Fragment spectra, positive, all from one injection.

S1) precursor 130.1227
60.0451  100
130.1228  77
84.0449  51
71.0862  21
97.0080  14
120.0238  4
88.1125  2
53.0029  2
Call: Fragments: 71.0862 C5H11+, 60.0451 C2H6NO+. Ion C7H16NO+, likely [M+H]+ of C7H15NO; structure open. RT = 1.9 min.
Structure candidates for C7H15NO [M+H]+, most likely first: N-(2-methylbutyl)acetamide, CCC(C)CNC(C)=O (11%); N-pentylacetamide, CCCCCNC(C)=O (9%); N-(3-Methylbutyl)acetamide, CC(=O)NCCC(C)C (7%); not listed (73%)

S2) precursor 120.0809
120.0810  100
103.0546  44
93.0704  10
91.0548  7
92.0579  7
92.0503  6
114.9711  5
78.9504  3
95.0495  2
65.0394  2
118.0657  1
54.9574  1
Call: Assigned ions: 103.0546 C8H7+, 93.0704 C7H9+, 91.0548 C7H7+. Ion formula C8H10N+; adduct and structure open. Possibly formed in the source. RT = 1.9 min

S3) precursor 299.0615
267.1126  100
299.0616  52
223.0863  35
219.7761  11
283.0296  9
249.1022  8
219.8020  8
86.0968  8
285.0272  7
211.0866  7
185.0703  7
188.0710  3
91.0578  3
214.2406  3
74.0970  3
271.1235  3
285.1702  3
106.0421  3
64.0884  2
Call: No annotation. RT = 1.9 min

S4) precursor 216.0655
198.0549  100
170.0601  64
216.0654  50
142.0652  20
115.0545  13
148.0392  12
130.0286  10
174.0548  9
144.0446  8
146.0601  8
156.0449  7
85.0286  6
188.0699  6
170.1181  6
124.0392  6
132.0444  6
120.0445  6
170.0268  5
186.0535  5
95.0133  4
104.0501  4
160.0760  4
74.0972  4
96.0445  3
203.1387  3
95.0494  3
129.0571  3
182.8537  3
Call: Assigned ions: 198.0549 C12H8NO2+, 170.0601 C11H8NO+, 142.0652 C10H8N+. Ion formula C12H10NO3+; adduct and structure open. RT = 1.9 min

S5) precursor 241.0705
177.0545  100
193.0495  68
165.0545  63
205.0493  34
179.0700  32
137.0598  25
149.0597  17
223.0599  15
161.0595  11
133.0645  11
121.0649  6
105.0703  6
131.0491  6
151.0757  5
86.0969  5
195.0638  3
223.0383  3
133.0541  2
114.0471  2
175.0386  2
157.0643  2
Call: Ion C11H13O6+, likely [M+H]+ of C11H12O6; structure open. RT = 2.0 min

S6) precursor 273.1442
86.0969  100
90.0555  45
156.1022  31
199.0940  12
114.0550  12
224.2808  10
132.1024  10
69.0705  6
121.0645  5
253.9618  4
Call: Fragments: 156.1022 C8H14NO2+, 114.0550 C5H8NO2+, 90.0555 C3H8NO2+, 86.0969 C5H12N+. Ion C12H21N2O5+, likely [M+H]+ of C12H20N2O5; structure open. RT = 2.0 min

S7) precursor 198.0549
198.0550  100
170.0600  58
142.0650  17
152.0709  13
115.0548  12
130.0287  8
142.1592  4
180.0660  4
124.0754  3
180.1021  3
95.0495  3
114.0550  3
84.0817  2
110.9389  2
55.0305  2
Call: Ion formula C12H8NO2+; adduct and structure open. RT = 2.0 min

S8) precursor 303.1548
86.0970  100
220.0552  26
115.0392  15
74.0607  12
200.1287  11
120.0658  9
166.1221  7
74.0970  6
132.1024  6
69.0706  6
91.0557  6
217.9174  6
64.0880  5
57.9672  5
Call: Ion C13H23N2O6+, likely [M+H]+ of C13H22N2O6; structure open. RT = 2.0 min

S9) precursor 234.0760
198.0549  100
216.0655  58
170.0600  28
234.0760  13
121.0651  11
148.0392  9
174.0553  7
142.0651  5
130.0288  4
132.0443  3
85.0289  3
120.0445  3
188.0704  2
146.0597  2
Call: Main product ions: 216.0655 C12H10NO3+, 198.0549 C12H8NO2+, 170.0600 C11H8NO+. Ion formula C12H12NO4+; adduct and structure open. RT = 2.0 min

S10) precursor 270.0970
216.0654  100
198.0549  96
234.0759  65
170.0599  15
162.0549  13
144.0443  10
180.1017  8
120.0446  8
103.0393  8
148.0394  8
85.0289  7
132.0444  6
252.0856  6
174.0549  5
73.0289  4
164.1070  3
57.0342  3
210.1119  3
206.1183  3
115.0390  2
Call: Peaks explained: 216.0654 C12H10NO3+, 198.0549 C12H8NO2+. Ion C12H16NO6+, likely [M+H]+ of C12H15NO6; structure open. Likely class: Benzene and substituted derivatives. RT = 2.0 min.
Structure candidates for C12H15NO6 [M+H]+, most likely first: 2-(2,3,4,5-tetrahydroxypent-1-enylamino)benzoic acid, O=C(O)c1ccccc1NC=C(O)C(O)C(O)CO (48%); 2-[(2,3,4-trihydroxyoxolan-2-yl)methylamino]benzoic acid, O=C(O)c1ccccc1NCC1(O)OCC(O)C1O (13%); Nc1c(C(=O)O)cccc1C1OC(CO)C(O)C1O (6%); O=C(O)c1ccccc1NC1OC(CO)C(O)C1O (4%); 2-[(3,4,5-trihydroxyoxan-2-yl)amino]benzoic acid, O=C(O)c1ccccc1NC1OCC(O)C(O)C1O (4%); not listed (25%)

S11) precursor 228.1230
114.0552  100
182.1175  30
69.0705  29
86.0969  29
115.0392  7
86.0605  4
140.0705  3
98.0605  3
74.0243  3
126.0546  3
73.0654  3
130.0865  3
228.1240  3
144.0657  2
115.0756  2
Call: Fragment formulas: 182.1175 C10H16NO2+, 114.0552 C5H8NO2+, 69.0705 C5H9+. Ion formula C11H18NO4+; adduct and structure open. RT = 2.0 min.
Structure candidates, most likely first: CCC(C)C(C(=O)O)N1C(=O)CC(C)C1=O as [M+H]+ (6%); CCC(C)C(NC(=O)C(C)CC(=O)O)C(=O)O as [M+H-H2O]+ (in silico) (4%); not listed (90%)

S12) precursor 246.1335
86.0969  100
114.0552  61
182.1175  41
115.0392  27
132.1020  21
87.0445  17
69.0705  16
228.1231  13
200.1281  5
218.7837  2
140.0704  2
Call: Fragments: 114.0552 C5H8NO2+, 86.0969 C5H12N+. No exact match. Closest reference: 2-(3-carboxypropanoylamino)-3-methylpentanoic acid, CCC(C)C(NC(=O)CCC(=O)O)C(=O)O ([M+H]+ 232.1179), shifted by +14.0157 (+CH2). Likely C11H19NO5, observed as [M+H]+. Most simply one more CH2 (methylated form or homolog), position undetermined. RT = 2.0 min

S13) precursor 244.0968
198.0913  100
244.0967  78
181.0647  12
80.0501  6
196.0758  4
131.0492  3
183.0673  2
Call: Fragment formulas: 198.0913 C13H12NO+, 181.0647 C13H9O+. Ion C14H14NO3+, likely [M+H]+ of C14H13NO3; structure open. RT = 2.0 min

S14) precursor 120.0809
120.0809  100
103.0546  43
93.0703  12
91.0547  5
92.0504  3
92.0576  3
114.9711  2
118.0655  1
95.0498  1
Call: Peaks explained: 103.0546 C8H7+, 93.0703 C7H9+. Ion formula C8H10N+; adduct and structure open. RT = 2.0 min

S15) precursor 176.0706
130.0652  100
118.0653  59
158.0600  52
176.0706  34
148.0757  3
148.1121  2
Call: Ion formula C10H10NO2+; adduct and structure open. RT = 2.0 min

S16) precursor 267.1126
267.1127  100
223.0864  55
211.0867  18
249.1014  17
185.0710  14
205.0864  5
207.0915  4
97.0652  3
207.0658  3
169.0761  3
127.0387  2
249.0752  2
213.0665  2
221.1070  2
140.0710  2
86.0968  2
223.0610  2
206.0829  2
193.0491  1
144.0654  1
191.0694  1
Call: Peaks explained: 223.0864 C14H11N2O+, 211.0867 C13H11N2O+. Ion C16H15N2O2+, likely [M+H]+ of C16H14N2O2; structure open. RT = 2.0 min.
Structure candidates for C16H14N2O2 [M+H]+, most likely first: O=CCCCC(=O)c1nccc2c1[nH]c1ccccc12 (in silico) (11%); CC(=O)CCC(=O)c1nccc2c1[nH]c1ccccc12 (in silico) (5%); not listed (84%)

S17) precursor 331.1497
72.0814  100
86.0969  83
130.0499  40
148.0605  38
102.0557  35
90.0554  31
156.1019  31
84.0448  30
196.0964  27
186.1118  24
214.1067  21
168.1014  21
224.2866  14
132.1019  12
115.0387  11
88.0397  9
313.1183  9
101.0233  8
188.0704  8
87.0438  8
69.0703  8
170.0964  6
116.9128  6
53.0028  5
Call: Fragments: 148.0605 C5H10NO4+, 130.0499 C5H8NO3+, 102.0557 C4H8NO2+, 90.0554 C3H8NO2+, 86.0969 C5H12N+, 72.0814 C4H10N+. Ion C14H23N2O7+, likely [M+H]+ of C14H22N2O7; structure open. RT = 2.0 min

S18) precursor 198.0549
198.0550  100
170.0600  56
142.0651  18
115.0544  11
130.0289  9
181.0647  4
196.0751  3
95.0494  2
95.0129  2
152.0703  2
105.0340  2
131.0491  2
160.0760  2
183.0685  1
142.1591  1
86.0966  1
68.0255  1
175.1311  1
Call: Main product ions: 170.0600 C11H8NO+, 142.0651 C10H8N+, 115.0544 C9H7+. Ion formula C12H8NO2+; adduct and structure open. RT = 2.1 min

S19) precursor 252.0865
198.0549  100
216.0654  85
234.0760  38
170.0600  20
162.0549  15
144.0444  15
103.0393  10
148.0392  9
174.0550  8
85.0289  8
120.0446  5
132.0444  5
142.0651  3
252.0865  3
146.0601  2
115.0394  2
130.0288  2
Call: Peaks explained: 234.0760 C12H12NO4+, 216.0654 C12H10NO3+, 198.0549 C12H8NO2+. Ion formula C12H14NO5+; adduct and structure open. RT = 2.1 min.
Structure candidates for C12H15NO6 [M+H-H2O]+, most likely first: 2-(2,3,4,5-tetrahydroxypent-1-enylamino)benzoic acid, O=C(O)c1ccccc1NC=C(O)C(O)C(O)CO (47%); not listed (53%)

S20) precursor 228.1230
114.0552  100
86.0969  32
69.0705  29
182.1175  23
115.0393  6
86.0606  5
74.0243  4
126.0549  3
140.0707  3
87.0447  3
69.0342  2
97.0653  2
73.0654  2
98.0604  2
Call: Assigned ions: 182.1175 C10H16NO2+, 114.0552 C5H8NO2+, 86.0969 C5H12N+, 69.0705 C5H9+. Ion formula C11H18NO4+; adduct and structure open. RT = 2.1 min.
Structure candidates, most likely first: CCC(C)C(C(=O)O)N1C(=O)CC(C)C1=O as [M+H]+ (6%); CCC(C)C(NC(=O)C(C)CC(=O)O)C(=O)O as [M+H-H2O]+ (in silico) (4%); not listed (90%)

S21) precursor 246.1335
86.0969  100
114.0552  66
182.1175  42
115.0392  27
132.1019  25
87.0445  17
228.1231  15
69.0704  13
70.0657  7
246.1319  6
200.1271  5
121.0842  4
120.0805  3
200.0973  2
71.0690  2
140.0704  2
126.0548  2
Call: Fragments: 114.0552 C5H8NO2+, 86.0969 C5H12N+. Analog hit: 2-(3-carboxypropanoylamino)-3-methylpentanoic acid | CCC(C)C(NC(=O)CCC(=O)O)C(=O)O | [M+H]+ | delta +14.0157 | +CH2. That gives C11H19NO5 ([M+H]+). Probably one more CH2 (methylated form or homolog); the site is not known. The scaffold is a hypothesis. RT = 2.1 min

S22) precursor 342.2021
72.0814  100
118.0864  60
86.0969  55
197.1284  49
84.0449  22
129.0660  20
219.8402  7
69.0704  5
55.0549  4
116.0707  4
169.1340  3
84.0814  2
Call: Fragment formulas: 118.0864 C5H12NO2+, 86.0969 C5H12N+, 72.0814 C4H10N+. Ion formula C16H28N3O5+; adduct and structure open. RT = 2.1 min.
Structure candidates, most likely first: Glu-Ile-Val, CCC(C)C(NC(=O)C(N)CCC(=O)O)C(=O)NC(C(=O)O)C(C)C as [M+H-H2O]+ (11%); CCC(C)C(NC(=O)C1CCC(=O)N1)C(=O)NC(C(=O)O)C(C)C as [M+H]+ (in silico) (9%); not listed (80%)

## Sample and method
Listed for the study as a whole: Botrytis cinerea, Bacillus subtilis
MS platform: Q Exactive HF
Study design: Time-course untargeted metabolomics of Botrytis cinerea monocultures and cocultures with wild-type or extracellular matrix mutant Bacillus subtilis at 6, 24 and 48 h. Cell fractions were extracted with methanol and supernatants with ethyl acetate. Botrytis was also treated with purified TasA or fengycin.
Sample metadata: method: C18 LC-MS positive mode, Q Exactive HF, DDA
Study: Botrytis-Bacillus - Interaction
